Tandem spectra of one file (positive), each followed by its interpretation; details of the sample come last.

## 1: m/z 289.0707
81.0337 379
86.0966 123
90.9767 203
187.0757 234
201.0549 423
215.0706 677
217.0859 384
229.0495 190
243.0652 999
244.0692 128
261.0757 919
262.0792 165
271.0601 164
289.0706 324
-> Formula C15H12O6 ([M+H]+), rings plus double bonds: 10. No structure assigned. RT = 79 s.
Fragment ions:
81.0337 = C5H5O+
187.0757 = C12H11O2+ (loss of C3H2O4)
201.0549 = C12H9O3+ (loss of C3H4O3)
215.0706 = C13H11O3+ (loss of C2H2O3)
217.0859 = C13H13O3+ (loss of C2O3)
229.0495 = C13H9O4+ (loss of C2H4O2)
243.0652 = C14H11O4+ (loss of CH2O2)
261.0757 = C14H13O5+ (loss of CO)
271.0601 = C15H11O5+ (loss of H2O)
289.0706 = C15H13O6+ (precursor)

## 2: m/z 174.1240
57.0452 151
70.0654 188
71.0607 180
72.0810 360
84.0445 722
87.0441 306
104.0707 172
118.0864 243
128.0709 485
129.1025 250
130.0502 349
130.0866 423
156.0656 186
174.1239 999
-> Likely formula C7H15N3O2 ([M+H]+, ion C7H16N3O2+). Estimated probability 0.92. RT = 23 s.
Structure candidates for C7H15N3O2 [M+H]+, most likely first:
0.21 CN=C(NC)NCCCC(=O)O (in silico)
0.79 not listed
Fragment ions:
57.0452 = C2H5N2+ (loss of C5H11NO2)
70.0654 = C4H8N+ (loss of C3H8N2O2)
71.0607 = C3H7N2+ (loss of C4H9NO2)
72.0810 = C4H10N+ (loss of C3H6N2O2)
84.0445 = C4H6NO+ (loss of C3H10N2O)
87.0441 = C4H7O2+ (loss of C3H9N3)
104.0707 = C4H10NO2+ (loss of C3H6N2)
118.0864 = C5H12NO2+ (loss of C2H4N2)
128.0709 = C6H10NO2+ (loss of CH6N2)
129.1025 = C6H13N2O+ (loss of CH3NO)
130.0866 = C6H12NO2+ (loss of CH4N2)
174.1239 = C7H16N3O2+ (precursor)

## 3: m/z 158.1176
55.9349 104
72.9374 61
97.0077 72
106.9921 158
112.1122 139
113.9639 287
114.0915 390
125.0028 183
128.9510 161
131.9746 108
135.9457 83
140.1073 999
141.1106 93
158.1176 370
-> Ion formula C8H16NO2+; adduct and structure open. Estimated probability 1.00. RT = 60 s.
Fragment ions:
112.1122 = C7H14N+ (loss of CH2O2)
114.0915 = C6H12NO+ (loss of C2H4O)
140.1073 = C8H14NO+ (loss of H2O)
158.1176 = C8H16NO2+ (precursor)

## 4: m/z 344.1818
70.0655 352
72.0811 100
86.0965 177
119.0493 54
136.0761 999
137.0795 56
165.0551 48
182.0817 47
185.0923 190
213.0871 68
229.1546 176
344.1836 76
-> Likely formula C15H25N3O6 ([M+H]+, ion C15H26N3O6+). Estimated probability 0.97. RT = 72 s.
Structure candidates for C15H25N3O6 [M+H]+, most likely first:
0.06 Asp-Pro-Ile, CCC(C)C(NC(=O)C1CCCN1C(=O)C(N)CC(=O)O)C(=O)O
0.04 Asp-Pro-Leu, CC(C)CC(NC(=O)C1CCCN1C(=O)C(N)CC(=O)O)C(=O)O
0.90 not listed
Fragment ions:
70.0655 = C4H8N+
72.0811 = C4H10N+
86.0965 = C5H12N+
119.0493 = C8H7O+
136.0761 = C8H10NO+
165.0551 = C9H9O3+ (loss of C6H17N3O3)
182.0817 = C9H12NO3+ (loss of C6H14N2O3)
185.0923 = C8H13N2O3+ (loss of C7H13NO3)
213.0871 = C9H13N2O4+ (loss of C6H13NO2)
229.1546 = C11H21N2O3+ (loss of C4H5NO3)
344.1836 = C15H26N3O6+ (precursor)

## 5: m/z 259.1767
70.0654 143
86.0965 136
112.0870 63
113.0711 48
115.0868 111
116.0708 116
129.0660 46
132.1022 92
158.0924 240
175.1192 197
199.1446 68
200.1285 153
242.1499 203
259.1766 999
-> Tentative: Arg-C5:0 (C11H22N4O3, [M+H]+), CCCCC(=O)NC(CCCNC(=N)N)C(=O)O, or a close isomer. RT = 48 s.
Fragment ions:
70.0654 = C4H8N+ (loss of C7H15N3O3)
86.0965 = C5H12N+ (loss of C6H11N3O3)
112.0870 = C5H10N3+ (loss of C6H13NO3)
113.0711 = C5H9N2O+ (loss of C6H14N2O2)
115.0868 = C5H11N2O+ (loss of C6H12N2O2)
116.0708 = C5H10NO2+ (loss of C6H13N3O)
158.0924 = C6H12N3O2+ (loss of C5H11NO)
175.1192 = C6H15N4O2+ (loss of C5H8O)
199.1446 = C10H19N2O2+ (loss of CH4N2O)
200.1285 = C10H18NO3+ (loss of CH5N3)
242.1499 = C11H20N3O3+ (loss of NH3)
259.1766 = C11H23N4O3+ (precursor)

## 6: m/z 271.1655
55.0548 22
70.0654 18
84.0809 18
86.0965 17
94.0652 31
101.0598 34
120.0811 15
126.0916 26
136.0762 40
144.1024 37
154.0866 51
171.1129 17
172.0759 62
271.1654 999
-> Best ion formula, uncertain: C13H23N2O4+. Estimated probability 0.80. RT = 116 s.
Fragment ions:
55.0548 = C4H7+
70.0654 = C4H8N+
84.0809 = C5H10N+ (loss of C8H13NO4)
86.0965 = C5H12N+ (loss of C8H11NO4)
94.0652 = C6H8N+ (loss of C7H15NO4)
101.0598 = C5H9O2+ (loss of C8H14N2O2)
120.0811 = C8H10N+ (loss of C5H13NO4)
126.0916 = C7H12NO+ (loss of C6H11NO3)
136.0762 = C8H10NO+ (loss of C5H13NO3)
144.1024 = C7H14NO2+ (loss of C6H9NO2)
154.0866 = C8H12NO2+ (loss of C5H11NO2)
171.1129 = C8H15N2O2+ (loss of C5H8O2)
172.0759 = C11H10NO+ (loss of C2H13NO3)
271.1654 = C13H23N2O4+ (precursor)

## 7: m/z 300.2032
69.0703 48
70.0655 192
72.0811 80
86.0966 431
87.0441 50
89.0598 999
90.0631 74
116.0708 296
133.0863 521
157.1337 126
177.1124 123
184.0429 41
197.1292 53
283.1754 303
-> Ion formula C12H30NO7+; adduct and structure open. Likely class: Organooxygen compounds. Estimated probability 1.00. RT = 113 s.
Fragment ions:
69.0703 = C5H9+
87.0441 = C4H7O2+
89.0598 = C4H9O2+
133.0863 = C6H13O3+ (loss of C6H17NO4)
283.1754 = C12H27O7+ (loss of NH3)

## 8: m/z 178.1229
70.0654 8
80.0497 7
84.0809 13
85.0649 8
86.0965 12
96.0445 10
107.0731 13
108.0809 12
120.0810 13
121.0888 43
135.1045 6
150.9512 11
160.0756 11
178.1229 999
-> Ion formula C11H16NO+; adduct and structure open. Estimated probability 0.98. RT = 27 s.
Fragment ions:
70.0654 = C4H8N+ (loss of C7H8O)
80.0497 = C5H6N+ (loss of C6H10O)
84.0809 = C5H10N+ (loss of C6H6O)
85.0649 = C5H9O+ (loss of C6H7N)
86.0965 = C5H12N+ (loss of C6H4O)
96.0445 = C5H6NO+ (loss of C6H10)
107.0731 = C7H9N+•
108.0809 = C7H10N+ (loss of C4H6O)
120.0810 = C8H10N+ (loss of C3H6O)
121.0888 = C8H11N+•
135.1045 = C9H13N+•
178.1229 = C11H16NO+ (precursor)

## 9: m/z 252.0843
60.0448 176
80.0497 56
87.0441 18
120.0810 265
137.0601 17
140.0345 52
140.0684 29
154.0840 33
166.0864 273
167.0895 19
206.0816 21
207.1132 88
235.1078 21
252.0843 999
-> Ion formula C10H15NNaO5+; adduct and structure open. Likely class: Carboxylic acids and derivatives. This ion alone may not settle the call. Estimated probability 0.98. RT = 50 s.
Fragment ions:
60.0448 = C2H6NO+ (loss of C8H9NaO4)
80.0497 = C5H6N+ (loss of C5H9NaO5)
87.0441 = C4H7O2+ (loss of C6H8NNaO3)
120.0810 = C8H10N+ (loss of C2H5NaO5)
137.0601 = C8H9O2+ (loss of C2H6NNaO3)
140.0345 = C6H6NO3+ (loss of C4H9NaO2)
140.0684 = C5H11NNaO2+ (loss of C5H4O3)
154.0840 = C6H13NNaO2+ (loss of C4H2O3)
166.0864 = C9H12NO2+ (loss of CH3NaO3)
252.0843 = C10H15NNaO5+ (precursor)

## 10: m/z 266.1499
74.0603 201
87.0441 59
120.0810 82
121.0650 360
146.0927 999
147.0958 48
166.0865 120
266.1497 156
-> Best ion formula, uncertain: C13H20N3O3+. Estimated probability 0.71. RT = 66 s.
Fragment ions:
74.0603 = C3H8NO+ (loss of C10H12N2O2)
87.0441 = C4H7O2+ (loss of C9H13N3O)
120.0810 = C8H10N+ (loss of C5H10N2O3)
121.0650 = C8H9O+ (loss of C5H11N3O2)
146.0927 = C5H12N3O2+ (loss of C8H8O)
166.0865 = C9H12NO2+ (loss of C4H8N2O)
266.1497 = C13H20N3O3+ (precursor)

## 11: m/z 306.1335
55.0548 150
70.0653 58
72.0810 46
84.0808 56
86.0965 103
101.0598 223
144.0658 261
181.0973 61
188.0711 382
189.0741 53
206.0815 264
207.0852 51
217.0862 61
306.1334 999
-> Best ion formula, uncertain: C16H20NO5+. Estimated probability 0.74. RT = 88 s.
Fragment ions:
55.0548 = C4H7+
70.0653 = C4H8N+
72.0810 = C4H10N+
84.0808 = C5H10N+
86.0965 = C5H12N+
101.0598 = C5H9O2+
144.0658 = C6H10NO3+ (loss of C10H10O2)
188.0711 = C11H10NO2+ (loss of C5H10O3)
206.0815 = C11H12NO3+ (loss of C5H8O2)
217.0862 = C13H13O3+ (loss of C3H7NO2)
306.1334 = C16H20NO5+ (precursor)

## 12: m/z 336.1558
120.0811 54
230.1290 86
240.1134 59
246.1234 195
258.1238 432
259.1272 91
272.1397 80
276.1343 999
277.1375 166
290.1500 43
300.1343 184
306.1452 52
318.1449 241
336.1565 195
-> Likely formula C16H21N3O5 ([M+H]+, ion C16H22N3O5+). Estimated probability 0.94. RT = 73 s.
Fragment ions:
120.0811 = C8H10N+
230.1290 = C13H16N3O+ (loss of C3H6O4)
240.1134 = C14H14N3O+ (loss of C2H8O4)
246.1234 = C13H16N3O2+ (loss of C3H6O3)
258.1238 = C14H16N3O2+ (loss of C2H6O3)
272.1397 = C15H18N3O2+ (loss of CH2O2 + H2O)
276.1343 = C14H18N3O3+ (loss of C2H4O2)
290.1500 = C15H20N3O3+ (loss of CH2O2)
300.1343 = C16H18N3O3+ (loss of 2 H2O)
306.1452 = C15H20N3O4+ (loss of CH2O)
318.1449 = C16H20N3O4+ (loss of H2O)
336.1565 = C16H22N3O5+ (precursor)

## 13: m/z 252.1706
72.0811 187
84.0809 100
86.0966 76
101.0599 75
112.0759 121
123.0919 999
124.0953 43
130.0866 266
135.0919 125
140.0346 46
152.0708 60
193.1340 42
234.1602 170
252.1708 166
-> Ion formula C13H22N3O2+; adduct and structure open. Estimated probability 0.90. RT = 80 s.
Fragment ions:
72.0811 = C4H10N+ (loss of C9H12N2O2)
84.0809 = C5H10N+ (loss of C8H12N2O2)
86.0966 = C5H12N+ (loss of C8H10N2O2)
101.0599 = C5H9O2+ (loss of C8H13N3)
112.0759 = C6H10NO+ (loss of C7H12N2O)
123.0919 = C7H11N2+ (loss of C6H11NO2)
130.0866 = C6H12NO2+ (loss of C7H10N2)
135.0919 = C8H11N2+ (loss of C5H11NO2)
152.0708 = C8H10NO2+ (loss of C5H12N2)
193.1340 = C11H17N2O+ (loss of C2H5NO)
234.1602 = C13H20N3O+ (loss of H2O)
252.1708 = C13H22N3O2+ (precursor)

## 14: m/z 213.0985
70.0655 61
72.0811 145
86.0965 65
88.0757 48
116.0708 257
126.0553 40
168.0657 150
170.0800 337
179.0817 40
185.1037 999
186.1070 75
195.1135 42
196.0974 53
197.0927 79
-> Likely formula C8H12N4O3 ([M+H]+, ion C8H13N4O3+). Estimated probability 0.91. RT = 40 s.
Structure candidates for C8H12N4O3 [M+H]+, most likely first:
0.48 CN(C=O)c1c(N)n(C)c(=O)n(C)c1=O
0.52 not listed
Fragment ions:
70.0655 = C4H8N+ (loss of C4H5N3O3)
72.0811 = C4H10N+ (loss of C4H3N3O3)
86.0965 = C5H12N+ (loss of C3HN3O3)
88.0757 = C4H10NO+ (loss of C4H3N3O2)
116.0708 = C5H10NO2+ (loss of C3H3N3O)
126.0553 = C6H8NO2+ (loss of C2H5N3O)
170.0800 = C6H10N4O2+•
185.1037 = C7H13N4O2+ (loss of CO)

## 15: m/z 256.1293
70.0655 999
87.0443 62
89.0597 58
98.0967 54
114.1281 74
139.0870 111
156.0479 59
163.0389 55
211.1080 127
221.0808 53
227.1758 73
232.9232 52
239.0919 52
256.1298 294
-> Ion formula C11H18N3O4+; adduct and structure open. Estimated probability 0.90. RT = 102 s.
Fragment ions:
70.0655 = C4H8N+ (loss of C7H10N2O4)
87.0443 = C4H7O2+ (loss of C7H11N3O2)
89.0597 = C4H9O2+ (loss of C7H9N3O2)
98.0967 = C6H12N+ (loss of C5H6N2O4)
114.1281 = C7H16N+ (loss of C4H2N2O4)
139.0870 = C7H11N2O+ (loss of C4H7NO3)
163.0389 = C9H7O3+ (loss of C2H11N3O)
211.1080 = C10H15N2O3+ (loss of CH3NO)
256.1298 = C11H18N3O4+ (precursor)

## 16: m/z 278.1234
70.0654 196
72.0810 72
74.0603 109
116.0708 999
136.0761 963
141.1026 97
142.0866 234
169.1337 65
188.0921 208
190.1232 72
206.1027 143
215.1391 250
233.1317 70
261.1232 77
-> Likely formula C11H19NO7 ([M+H]+, ion C11H20NO7+). Estimated probability 0.90. RT = 36 s.
Fragment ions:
70.0654 = C4H8N+
72.0810 = C4H10N+
74.0603 = C3H8NO+
116.0708 = C5H10NO2+ (loss of C6H10O5)
136.0761 = C8H10NO+ (loss of C3H10O6)
142.0866 = C7H12NO2+ (loss of C4H8O5)
188.0921 = C8H14NO4+ (loss of C3H6O3)
206.1027 = C8H16NO5+ (loss of C3H4O2)

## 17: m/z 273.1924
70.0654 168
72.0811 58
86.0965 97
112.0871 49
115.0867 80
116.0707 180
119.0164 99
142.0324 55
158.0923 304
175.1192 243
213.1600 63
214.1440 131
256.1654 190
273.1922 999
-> Level 3: C12H24N4O3 | [M+H]+ | Arg-C6:0 or isomer | OC(=O)C(CCCN=C(N)N)NC(=O)CCCCC. RT = 126 s.
Fragment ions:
70.0654 = C4H8N+
72.0811 = C4H10N+
112.0871 = C5H10N3+ (loss of C7H15NO3)
115.0867 = C5H11N2O+ (loss of C7H14N2O2)
116.0707 = C5H10NO2+ (loss of C7H15N3O)
158.0923 = C6H12N3O2+ (loss of C6H13NO)
175.1192 = C6H15N4O2+ (loss of C6H10O)
213.1600 = C11H21N2O2+ (loss of CH4N2O)
214.1440 = C11H20NO3+ (loss of CH5N3)
256.1654 = C12H22N3O3+ (loss of NH3)
273.1922 = C12H25N4O3+ (precursor)

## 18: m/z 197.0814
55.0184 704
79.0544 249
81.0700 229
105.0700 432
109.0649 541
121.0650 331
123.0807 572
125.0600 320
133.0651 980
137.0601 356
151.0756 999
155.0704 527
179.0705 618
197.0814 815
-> Ion formula C10H13O4+; adduct and structure open. Estimated probability 0.99. RT = 80 s.
Fragment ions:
55.0184 = C3H3O+ (loss of C7H10O3)
79.0544 = C6H7+ (loss of C4H6O4)
81.0700 = C6H9+ (loss of C4H4O4)
105.0700 = C8H9+ (loss of C2H4O4)
109.0649 = C7H9O+ (loss of C3H4O3)
121.0650 = C8H9O+ (loss of C2H4O3)
123.0807 = C8H11O+ (loss of C2H2O3)
125.0600 = C7H9O2+ (loss of C3H4O2)
133.0651 = C9H9O+ (loss of CH2O2 + H2O)
137.0601 = C8H9O2+ (loss of C2H4O2)
151.0756 = C9H11O2+ (loss of CH2O2)
155.0704 = C8H11O3+ (loss of C2H2O)
179.0705 = C10H11O3+ (loss of H2O)
197.0814 = C10H13O4+ (precursor)

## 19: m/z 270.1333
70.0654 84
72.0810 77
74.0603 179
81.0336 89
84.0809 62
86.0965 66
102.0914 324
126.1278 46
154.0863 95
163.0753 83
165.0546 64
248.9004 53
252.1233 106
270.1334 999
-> Ion formula C13H20NO5+; adduct and structure open. Estimated probability 0.98. RT = 56 s.
Fragment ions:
70.0654 = C4H8N+
72.0810 = C4H10N+ (loss of C9H10O5)
74.0603 = C3H8NO+ (loss of C10H12O4)
81.0336 = C5H5O+ (loss of C8H15NO4)
84.0809 = C5H10N+ (loss of C8H10O5)
86.0965 = C5H12N+ (loss of C8H8O5)
102.0914 = C5H12NO+ (loss of C8H8O4)
126.1278 = C8H16N+ (loss of C5H4O5)
154.0863 = C8H12NO2+ (loss of C5H8O3)
163.0753 = C10H11O2+ (loss of C3H9NO3)
165.0546 = C9H9O3+ (loss of C4H11NO2)
252.1233 = C13H18NO4+ (loss of H2O)
270.1334 = C13H20NO5+ (precursor)

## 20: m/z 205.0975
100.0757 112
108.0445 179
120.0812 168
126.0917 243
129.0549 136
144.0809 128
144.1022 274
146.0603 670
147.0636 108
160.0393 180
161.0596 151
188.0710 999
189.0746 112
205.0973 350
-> Likely formula C11H12N2O2 ([M+H]+, ion C11H13N2O2+). Estimated probability 0.77. RT = 44 s.
Structure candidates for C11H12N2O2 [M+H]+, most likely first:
0.10 Tryptophan, NC(Cc1c[nH]c2ccccc12)C(=O)O
0.08 2-(1H-indol-3-ylmethylamino)acetic acid, O=C(O)CNCc1c[nH]c2ccccc12
0.82 not listed
Fragment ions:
100.0757 = C5H10NO+ (loss of C6H3NO)
108.0445 = C6H6NO+ (loss of C5H7NO)
120.0812 = C8H10N+ (loss of C3H3NO2)
144.0809 = C10H10N+ (loss of CH3NO2)
146.0603 = C9H8NO+ (loss of C2H5NO)
160.0393 = C9H6NO2+ (loss of C2H7N)
161.0596 = C10H9O2+ (loss of CH4N2)
188.0710 = C11H10NO2+ (loss of NH3)
205.0973 = C11H13N2O2+ (precursor)

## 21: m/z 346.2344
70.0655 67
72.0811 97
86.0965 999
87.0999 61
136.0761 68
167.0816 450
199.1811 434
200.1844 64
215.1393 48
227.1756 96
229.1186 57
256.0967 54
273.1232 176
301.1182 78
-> Likely formula C16H31N3O5 ([M+H]+, ion C16H32N3O5+). Likely class: Polypeptides. Estimated probability 0.96. RT = 76 s.
Fragment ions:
70.0655 = C4H8N+
72.0811 = C4H10N+
86.0965 = C5H12N+
136.0761 = C8H10NO+
167.0816 = C8H11N2O2+ (loss of C8H21NO3)
199.1811 = C11H23N2O+ (loss of C5H9NO4)
215.1393 = C10H19N2O3+ (loss of C6H13NO2)
227.1756 = C12H23N2O2+ (loss of C4H9NO3)
229.1186 = C10H17N2O4+ (loss of C6H15NO)

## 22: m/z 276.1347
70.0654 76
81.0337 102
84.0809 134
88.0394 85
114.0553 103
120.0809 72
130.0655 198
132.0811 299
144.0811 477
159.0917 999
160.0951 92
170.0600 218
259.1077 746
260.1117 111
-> Ion formula C14H18N3O3+; adduct and structure open. Likely class: Carboxylic acids and derivatives. Estimated probability 1.00. RT = 70 s.
Fragment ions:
70.0654 = C4H8N+
81.0337 = C5H5O+ (loss of C9H13N3O2)
84.0809 = C5H10N+ (loss of C9H8N2O3)
88.0394 = C3H6NO2+ (loss of C11H12N2O)
114.0553 = C5H8NO2+ (loss of C9H10N2O)
120.0809 = C8H10N+ (loss of C6H8N2O3)
130.0655 = C9H8N+ (loss of C5H10N2O3)
132.0811 = C9H10N+ (loss of C5H8N2O3)
144.0811 = C10H10N+ (loss of C4H8N2O3)
159.0917 = C10H11N2+ (loss of C4H7NO3)
170.0600 = C11H8NO+ (loss of C3H10N2O2)
259.1077 = C14H15N2O3+ (loss of NH3)

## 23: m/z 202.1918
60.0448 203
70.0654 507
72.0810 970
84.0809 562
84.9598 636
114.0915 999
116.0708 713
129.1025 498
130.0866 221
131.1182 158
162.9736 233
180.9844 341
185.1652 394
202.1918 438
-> Likely formula C10H23N3O ([M+H]+, ion C10H24N3O+). Estimated probability 0.94. RT = 16 s.
Structure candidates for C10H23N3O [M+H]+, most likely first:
0.19 N-[4-(4-aminobutylamino)butyl]acetamide, CC(=O)NCCCCNCCCCN
0.09 N-[3-(4-aminobutylamino)propyl]propanamide, CCC(=O)NCCCNCCCCN (in silico)
0.72 not listed
Fragment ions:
60.0448 = C2H6NO+ (loss of C8H18N2)
70.0654 = C4H8N+ (loss of C6H16N2O)
72.0810 = C4H10N+ (loss of C6H14N2O)
84.0809 = C5H10N+ (loss of C5H14N2O)
114.0915 = C6H12NO+ (loss of C4H12N2)
129.1025 = C6H13N2O+ (loss of C4H11N)
131.1182 = C6H15N2O+ (loss of C4H9N)
185.1652 = C10H21N2O+ (loss of NH3)
202.1918 = C10H24N3O+ (precursor)

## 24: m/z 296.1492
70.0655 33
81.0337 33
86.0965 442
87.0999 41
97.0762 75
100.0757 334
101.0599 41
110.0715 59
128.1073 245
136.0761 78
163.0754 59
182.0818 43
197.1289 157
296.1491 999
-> Likely formula C15H21NO5 ([M+H]+, ion C15H22NO5+). Estimated probability 0.92. RT = 82 s.
Fragment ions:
70.0655 = C4H8N+
81.0337 = C5H5O+
86.0965 = C5H12N+
100.0757 = C5H10NO+ (loss of C10H12O4)
101.0599 = C5H9O2+ (loss of C10H13NO3)
128.1073 = C7H14NO+ (loss of C8H8O4)
136.0761 = C8H10NO+ (loss of C7H12O4)
163.0754 = C10H11O2+ (loss of C5H11NO3)
182.0818 = C9H12NO3+ (loss of C6H10O2)
296.1491 = C15H22NO5+ (precursor)

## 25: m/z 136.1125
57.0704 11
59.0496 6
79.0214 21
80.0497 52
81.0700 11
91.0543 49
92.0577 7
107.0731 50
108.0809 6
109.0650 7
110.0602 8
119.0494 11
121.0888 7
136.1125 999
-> Ion formula C9H14N+; adduct and structure open. Estimated probability 0.97. RT = 29 s.
Fragment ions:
57.0704 = C4H9+ (loss of C5H5N)
80.0497 = C5H6N+ (loss of C4H8)
81.0700 = C6H9+ (loss of C3H5N)
91.0543 = C7H7+ (loss of C2H7N)
107.0731 = C7H9N+•
108.0809 = C7H10N+ (loss of C2H4)
121.0888 = C8H11N+•
136.1125 = C9H14N+ (precursor)

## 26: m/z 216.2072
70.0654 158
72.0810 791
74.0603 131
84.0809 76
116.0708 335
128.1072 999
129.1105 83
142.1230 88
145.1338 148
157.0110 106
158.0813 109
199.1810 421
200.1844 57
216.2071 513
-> Likely formula C11H25N3O ([M+H]+, ion C11H26N3O+). Likely class: Carboximidic acids and derivatives. Estimated probability 0.96. RT = 18 s.
Structure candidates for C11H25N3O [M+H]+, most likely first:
0.11 CCCC(=O)NCCCNCCCCN (in silico)
0.04 N-[3-(4-aminobutylamino)propyl]-2-methylpropanamide, CC(C)C(=O)NCCCNCCCCN (in silico)
0.85 not listed
Fragment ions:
70.0654 = C4H8N+ (loss of C7H18N2O)
72.0810 = C4H10N+ (loss of C7H16N2O)
74.0603 = C3H8NO+ (loss of C8H18N2)
84.0809 = C5H10N+ (loss of C6H16N2O)
128.1072 = C7H14NO+ (loss of C4H12N2)
142.1230 = C8H16NO+ (loss of C3H10N2)
145.1338 = C7H17N2O+ (loss of C4H9N)
199.1810 = C11H23N2O+ (loss of NH3)
216.2071 = C11H26N3O+ (precursor)

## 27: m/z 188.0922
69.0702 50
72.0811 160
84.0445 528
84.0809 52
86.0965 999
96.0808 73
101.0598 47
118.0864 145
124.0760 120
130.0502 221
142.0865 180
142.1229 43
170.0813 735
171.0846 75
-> Ion formula C8H14NO4+; adduct and structure open. Likely class: Carboxylic acids and derivatives. Estimated probability 0.98. RT = 23 s.
Fragment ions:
69.0702 = C5H9+ (loss of C3H5NO4)
72.0811 = C4H10N+ (loss of C4H4O4)
84.0445 = C4H6NO+ (loss of C4H8O3)
84.0809 = C5H10N+ (loss of C3H4O4)
86.0965 = C5H12N+ (loss of C3H2O4)
96.0808 = C6H10N+ (loss of C2H4O4)
101.0598 = C5H9O2+ (loss of C3H5NO2)
118.0864 = C5H12NO2+ (loss of C3H2O2)
124.0760 = C7H10NO+ (loss of CH2O2 + H2O)
130.0502 = C5H8NO3+ (loss of C3H6O)
142.0865 = C7H12NO2+ (loss of CH2O2)
170.0813 = C8H12NO3+ (loss of H2O)

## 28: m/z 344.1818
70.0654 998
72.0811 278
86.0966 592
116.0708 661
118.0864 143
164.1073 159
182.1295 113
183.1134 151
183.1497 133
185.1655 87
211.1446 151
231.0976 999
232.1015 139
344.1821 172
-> Likely formula C15H25N3O6 ([M+H]+, ion C15H26N3O6+). Likely class: Polypeptides. Estimated probability 0.96. RT = 46 s.
Structure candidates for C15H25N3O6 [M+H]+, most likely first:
0.49 Ile-Asp-Pro, CCC(C)C(N)C(=O)NC(CC(=O)O)C(=O)N1CCCC1C(=O)O
0.11 Leu-Asp-Pro, CC(C)CC(N)C(=O)NC(CC(=O)O)C(=O)N1CCCC1C(=O)O
0.40 not listed
Fragment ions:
70.0654 = C4H8N+
72.0811 = C4H10N+
86.0966 = C5H12N+
116.0708 = C5H10NO2+
118.0864 = C5H12NO2+
164.1073 = C10H14NO+ (loss of C5H12N2O5)
182.1295 = C9H16N3O+ (loss of C6H10O5)
183.1134 = C9H15N2O2+ (loss of C6H11NO4)
183.1497 = C10H19N2O+ (loss of C5H7NO5)
185.1655 = C10H21N2O+ (loss of C5H5NO5)
211.1446 = C11H19N2O2+ (loss of C4H7NO4)
231.0976 = C9H15N2O5+ (loss of C6H11NO)
344.1821 = C15H26N3O6+ (precursor)

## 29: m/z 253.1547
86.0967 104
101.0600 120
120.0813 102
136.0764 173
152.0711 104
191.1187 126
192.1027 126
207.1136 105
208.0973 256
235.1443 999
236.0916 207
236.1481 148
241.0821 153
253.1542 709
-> Best ion formula, uncertain: C13H21N2O3+. Estimated probability 0.80. RT = 113 s.
Fragment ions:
86.0967 = C5H12N+ (loss of C8H9NO3)
101.0600 = C5H9O2+ (loss of C8H12N2O)
120.0813 = C8H10N+ (loss of C5H11NO3)
136.0764 = C8H10NO+ (loss of C5H11NO2)
152.0711 = C8H10NO2+ (loss of C5H11NO)
191.1187 = C11H15N2O+ (loss of C2H6O2)
192.1027 = C11H14NO2+ (loss of C2H7NO)
207.1136 = C11H15N2O2+ (loss of C2H6O)
208.0973 = C11H14NO3+ (loss of C2H7N)
235.1443 = C13H19N2O2+ (loss of H2O)
253.1542 = C13H21N2O3+ (precursor)

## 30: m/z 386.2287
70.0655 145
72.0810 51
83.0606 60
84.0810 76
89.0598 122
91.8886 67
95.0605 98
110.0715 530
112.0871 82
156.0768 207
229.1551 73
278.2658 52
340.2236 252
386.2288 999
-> Best ion formula, uncertain: C18H32N3O6+. Likely class: Carboxylic acids and derivatives. Estimated probability 0.89. RT = 107 s.
Fragment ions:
70.0655 = C4H8N+
72.0810 = C4H10N+
83.0606 = C4H7N2+
84.0810 = C5H10N+
89.0598 = C4H9O2+
95.0605 = C5H7N2+
110.0715 = C5H8N3+
112.0871 = C5H10N3+
156.0768 = C6H10N3O2+
229.1551 = C11H21N2O3+ (loss of C7H11NO3)
340.2236 = C17H30N3O4+ (loss of CH2O2)
386.2288 = C18H32N3O6+ (precursor)

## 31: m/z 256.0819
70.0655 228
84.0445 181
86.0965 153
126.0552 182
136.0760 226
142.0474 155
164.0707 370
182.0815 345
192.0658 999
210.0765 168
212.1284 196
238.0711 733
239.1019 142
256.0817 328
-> Likely formula C11H13NO6 ([M+H]+, ion C11H14NO6+). Likely class: Carboxylic acids and derivatives. Estimated probability 0.95. RT = 32 s.
Structure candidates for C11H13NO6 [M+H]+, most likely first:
0.11 2-(3,4-dimethyl-2,5-dioxopyrrol-1-yl)pentanedioic acid, CC1=C(C)C(=O)N(C(CCC(=O)O)C(=O)O)C1=O
0.89 not listed
Fragment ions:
70.0655 = C4H8N+ (loss of C7H6O6)
84.0445 = C4H6NO+ (loss of C7H8O5)
126.0552 = C6H8NO2+ (loss of C5H6O4)
136.0760 = C8H10NO+ (loss of C3H4O5)
164.0707 = C9H10NO2+ (loss of C2H4O4)
182.0815 = C9H12NO3+ (loss of C2H2O3)
192.0658 = C10H10NO3+ (loss of CH2O2 + H2O)
210.0765 = C10H12NO4+ (loss of CH2O2)
238.0711 = C11H12NO5+ (loss of H2O)
256.0817 = C11H14NO6+ (precursor)

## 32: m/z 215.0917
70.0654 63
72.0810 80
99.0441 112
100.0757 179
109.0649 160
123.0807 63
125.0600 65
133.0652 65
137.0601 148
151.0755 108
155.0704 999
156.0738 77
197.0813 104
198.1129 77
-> Likely formula C10H14O5 ([M+H]+, ion C10H15O5+). Estimated probability 0.93. RT = 86 s.
Fragment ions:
99.0441 = C5H7O2+ (loss of C5H8O3)
109.0649 = C7H9O+ (loss of C3H6O4)
123.0807 = C8H11O+ (loss of C2H4O4)
125.0600 = C7H9O2+ (loss of C3H6O3)
133.0652 = C9H9O+ (loss of CH6O4)
137.0601 = C8H9O2+ (loss of C2H6O3)
151.0755 = C9H11O2+ (loss of CH2O2 + H2O)
155.0704 = C8H11O3+ (loss of C2H4O2)
197.0813 = C10H13O4+ (loss of H2O)

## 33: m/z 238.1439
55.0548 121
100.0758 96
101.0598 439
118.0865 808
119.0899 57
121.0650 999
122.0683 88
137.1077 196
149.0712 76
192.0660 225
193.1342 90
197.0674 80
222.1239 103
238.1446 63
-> Likely formula C13H19NO3 ([M+H]+, ion C13H20NO3+). Estimated probability 0.97. RT = 53 s.
Fragment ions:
55.0548 = C4H7+ (loss of C9H13NO3)
100.0758 = C5H10NO+ (loss of C8H10O2)
101.0598 = C5H9O2+ (loss of C8H11NO)
118.0865 = C5H12NO2+ (loss of C8H8O)
121.0650 = C8H9O+ (loss of C5H11NO2)
238.1446 = C13H20NO3+ (precursor)
